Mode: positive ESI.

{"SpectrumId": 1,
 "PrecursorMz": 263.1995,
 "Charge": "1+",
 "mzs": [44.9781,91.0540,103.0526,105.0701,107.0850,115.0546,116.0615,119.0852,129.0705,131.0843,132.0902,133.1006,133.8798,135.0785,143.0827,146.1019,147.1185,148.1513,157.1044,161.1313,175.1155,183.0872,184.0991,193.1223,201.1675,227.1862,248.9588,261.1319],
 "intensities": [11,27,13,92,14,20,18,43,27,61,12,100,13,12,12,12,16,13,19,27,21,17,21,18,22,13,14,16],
 "ann": ["","C7H7+","C8H7+","C8H9+","C8H11+","C9H7+","","C9H11+","C10H9+","C10H11+","","C10H13+","","","","","","","","C12H17+","","","","C12H17O2+","","","",""]}
Assignment: Ion formula C17H27O2+; adduct and structure open. Observed at 8.1 min.

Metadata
Species: Homo sapiens
Instrument: maXis
Material: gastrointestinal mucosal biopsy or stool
Method: aqueous extract, maXis
Project: Human dataset
